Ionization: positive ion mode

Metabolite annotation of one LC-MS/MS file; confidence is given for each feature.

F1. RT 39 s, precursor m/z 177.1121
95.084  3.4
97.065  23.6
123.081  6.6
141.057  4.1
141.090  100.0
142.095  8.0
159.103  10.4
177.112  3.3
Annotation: C8H17O4+; most likely C8H16O4 as [M+H]+. No structure assigned. Estimated probability 0.98.
Possible structures for C8H16O4 [M+H]+ (probability): 0.08 CC(O)C1(O)CCC(O)OC1C (in silico); 0.04 2,3-Dihydropyrenophorolic acid, CC(O)CCC(O)CCC(=O)O; 0.88 something else
Annotated peaks: 97.065: C6H9O+ (loss of C2H8O3); 123.081: C8H11O+ (loss of 3 H2O); 141.090: C8H13O2+ (loss of 2 H2O); 177.112: C8H17O4+ precursor

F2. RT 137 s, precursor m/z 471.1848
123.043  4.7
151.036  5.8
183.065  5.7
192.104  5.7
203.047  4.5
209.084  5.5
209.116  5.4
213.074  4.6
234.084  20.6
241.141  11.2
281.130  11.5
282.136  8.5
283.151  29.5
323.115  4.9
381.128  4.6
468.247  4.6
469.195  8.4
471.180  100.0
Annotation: Not annotated.

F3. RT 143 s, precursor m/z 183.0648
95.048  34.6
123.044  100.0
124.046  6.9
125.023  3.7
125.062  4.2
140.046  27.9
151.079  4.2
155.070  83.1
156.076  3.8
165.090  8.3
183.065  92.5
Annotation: C9H11O4+; most likely C9H10O4 as [M+H]+. No structure assigned. Estimated probability 0.95.
Possible structures for C9H10O4 [M+H]+ (probability): 0.28 Syringaldehyde, COc1cc(C=O)cc(OC)c1O; 0.03 5-hydroxy-2,4-dimethoxybenzaldehyde, COc1cc(OC)c(C=O)cc1O; 0.03 4-hydroxy-2,5-dimethoxybenzaldehyde, COc1cc(C=O)c(OC)cc1O; 0.66 something else
Annotated peaks: 95.048: C6H7O+ (loss of C3H4O3); 123.044: C7H7O2+ (loss of C2H4O2); 140.046: C7H8O3+•; 155.070: C8H11O3+ (loss of CO); 183.065: C9H11O4+ precursor

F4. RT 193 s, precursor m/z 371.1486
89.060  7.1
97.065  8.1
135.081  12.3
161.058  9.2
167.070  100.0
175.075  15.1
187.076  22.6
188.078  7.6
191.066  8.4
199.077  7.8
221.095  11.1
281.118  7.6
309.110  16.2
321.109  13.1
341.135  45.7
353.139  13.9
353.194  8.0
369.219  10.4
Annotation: Ion formula C21H23O6+; adduct and structure open. Estimated probability 0.98.
Annotated peaks: 97.065: C6H9O+; 135.081: C9H11O+; 167.070: C9H11O3+; 175.075: C11H11O2+ (loss of C10H12O4); 221.095: C16H13O+ (loss of C5H10O5)

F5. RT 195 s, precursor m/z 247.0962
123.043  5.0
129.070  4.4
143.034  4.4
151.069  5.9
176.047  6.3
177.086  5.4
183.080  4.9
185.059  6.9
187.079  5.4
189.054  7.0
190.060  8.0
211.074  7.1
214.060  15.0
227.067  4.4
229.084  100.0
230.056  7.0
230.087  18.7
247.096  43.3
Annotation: Ion formula C14H15O4+; adduct and structure open. Estimated probability 1.00.
Possible structures for C14H14O4 [M+H]+ (probability): 0.07 Aegelinol, CC1(C)Oc2cc3oc(=O)ccc3cc2CC1O; 0.05 Marmesin, CC(C)(O)C1Cc2cc3ccc(=O)oc3cc2O1; 0.88 something else
Annotated peaks: 123.043: C7H7O2+ (loss of C7H8O2); 129.070: C10H9+ (loss of C4H6O4); 143.034: C6H7O4+ (loss of C8H8); 183.080: C13H11O+ (loss of CH2O2 + H2O); 185.059: C12H9O2+ (loss of C2H6O2); 189.054: C11H9O3+ (loss of C3H6O); 211.074: C14H11O2+ (loss of 2 H2O); 229.084: C14H13O3+ (loss of H2O); 247.096: C14H15O4+ precursor

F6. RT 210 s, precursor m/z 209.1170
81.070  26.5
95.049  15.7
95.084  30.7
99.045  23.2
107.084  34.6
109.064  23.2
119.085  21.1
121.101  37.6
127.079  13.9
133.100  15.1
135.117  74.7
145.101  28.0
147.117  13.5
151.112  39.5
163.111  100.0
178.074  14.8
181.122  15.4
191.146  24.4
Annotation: Ion formula C12H17O3+; adduct and structure open. Estimated probability 1.00.
Annotated peaks: 81.070: C6H9+ (loss of C6H8O3); 95.049: C6H7O+ (loss of C6H10O2); 107.084: C8H11+ (loss of C4H6O3); 109.064: C7H9O+ (loss of C5H8O2); 119.085: C9H11+ (loss of C3H6O3); 121.101: C9H13+ (loss of C3H4O3); 133.100: C10H13+ (loss of C2H4O3); 135.117: C10H15+ (loss of C2H2O3); 145.101: C11H13+ (loss of CH2O2 + H2O); 147.117: C11H15+ (loss of CH2O3); 151.112: C10H15O+ (loss of C2H2O2); 163.111: C11H15O+ (loss of CH2O2); 181.122: C11H17O2+ (loss of CO)

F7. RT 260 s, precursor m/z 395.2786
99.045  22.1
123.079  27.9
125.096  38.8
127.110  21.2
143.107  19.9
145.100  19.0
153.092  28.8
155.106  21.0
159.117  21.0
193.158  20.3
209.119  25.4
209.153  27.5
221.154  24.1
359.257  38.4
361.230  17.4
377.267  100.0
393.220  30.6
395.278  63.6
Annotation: Ion formula C23H39O5+; adduct and structure open. Estimated probability 0.99.
Possible structures for C23H38O5 [M+H]+ (probability): 0.33 Gemeprost, CCCCC(C)(C)C(O)C=CC1C(O)CC(=O)C1CCCCC=CC(=O)OC; 0.67 something else
Annotated peaks: 123.079: C8H11O+; 125.096: C8H13O+; 127.110: C8H15O+; 143.107: C8H15O2+; 145.100: C11H13+; 155.106: C9H15O2+; 159.117: C12H15+; 193.158: C13H21O+; 209.153: C13H21O2+ (loss of C10H18O3); 221.154: C14H21O2+ (loss of C9H18O3); 359.257: C23H35O3+ (loss of 2 H2O); 377.267: C23H37O4+ (loss of H2O); 395.278: C23H39O5+ precursor

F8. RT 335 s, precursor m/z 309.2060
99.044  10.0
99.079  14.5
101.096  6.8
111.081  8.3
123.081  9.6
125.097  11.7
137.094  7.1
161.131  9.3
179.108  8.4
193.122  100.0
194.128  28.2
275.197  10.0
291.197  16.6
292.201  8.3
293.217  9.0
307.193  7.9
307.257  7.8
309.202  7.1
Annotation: Ion formula C18H29O4+; adduct and structure open. Estimated probability 0.98.
Annotated peaks: 99.044: C5H7O2+; 99.079: C6H11O+; 101.096: C6H13O+; 161.131: C12H17+ (loss of C6H12O4); 193.122: C12H17O2+ (loss of C6H12O2); 309.202: C18H29O4+ precursor

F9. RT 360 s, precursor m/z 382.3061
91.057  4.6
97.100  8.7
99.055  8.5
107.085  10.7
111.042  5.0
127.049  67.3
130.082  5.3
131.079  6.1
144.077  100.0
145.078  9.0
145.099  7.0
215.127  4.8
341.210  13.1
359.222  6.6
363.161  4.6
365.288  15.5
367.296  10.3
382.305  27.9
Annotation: Ion formula C21H40N3O3+; adduct and structure open. Estimated probability 0.97.
Annotated peaks: 97.100: C7H13+; 99.055: C4H7N2O+; 107.085: C8H11+; 144.077: C5H10N3O2+; 382.305: C21H40N3O3+ precursor
